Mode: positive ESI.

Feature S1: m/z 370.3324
69.0705 3
72.0943 3
78.0548 3
83.0859 5 C6H11+
85.1014 3
86.0966 100 C5H12N+
132.1022 66 C6H14NO2+
359.1439 3
Result: C22H44NO3+; most likely C22H43NO3 as [M+H]+. No structure assigned. Likely class: Carboxylic acids and derivatives. tR 8.1 min.
Ranked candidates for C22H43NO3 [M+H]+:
  Leu-C16:0, CCCCCCCCCCCCCCCC(=O)NC(CC(C)C)C(=O)O: 0.30
  N-Palmitoyl isoleucine, CCCCCCCCCCCCCCCC(=O)NC(C(=O)O)C(C)CC: 0.09
  none of these: 0.61

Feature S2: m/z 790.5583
57.0705 4
57.9082 4
67.0547 6 C5H7+
71.0859 5 C5H11+
81.0702 9 C6H9+
85.1013 4
86.0966 16
95.0856 16 C7H11+
109.1015 5 C8H13+
184.0735 100
185.0768 30
186.0779 22
487.5812 5
605.5531 34 C39H73O4+
Result: PS 36:1, C42H80NO10P, [M+H]+; phosphatidylserine by its class-specific fragments. tR 8.3 min.

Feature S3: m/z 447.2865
71.0856 6 C5H11+
96.8747 4
98.9846 7
99.9080 5
117.0338 5 C8H5O+
155.0105 6
183.0415 6 C10H8NaO2+
184.0738 10
187.0367 100 C9H8NaO3+
421.6617 5
447.2879 22 C28H40NaO3+ precursor
Result: Composition C28H40NaO3+; not identified further. Likely class: Prenol lipids. Another ion of the same compound would help confirm this. tR 8.9 min.

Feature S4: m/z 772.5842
57.0339 6 C3H5O+
57.0702 4 C4H9+
59.0497 9 C3H7O+
71.0858 8 C5H11+
81.0703 9 C6H9+
86.0965 9 C5H12N+
95.0856 10 C7H11+
106.9051 5
139.1732 5
184.0737 100 C5H15NO4P+
185.0755 7
358.0805 5
407.2889 6
512.9220 6
631.5645 12 C41H75O4+
Result: Composition C43H83NO8P+; not identified further. Likely class: Glycerophospholipids. tR 9.1 min.

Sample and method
Organism: Mus musculus
Acquired on: Q Exactive
Study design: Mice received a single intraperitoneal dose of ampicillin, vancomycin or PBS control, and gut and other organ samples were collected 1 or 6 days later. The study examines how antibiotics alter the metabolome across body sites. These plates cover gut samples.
Preparation in this study: Tissue extracted with methanol-water (1:1), sulfadimethoxine internal standard; reverse phase C18 LC-MS/MS on Q Exactive, positive electrospray.
Run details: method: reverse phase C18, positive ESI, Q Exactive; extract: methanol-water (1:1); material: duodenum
Data set: ABX 3D Mouse Plates 1-16
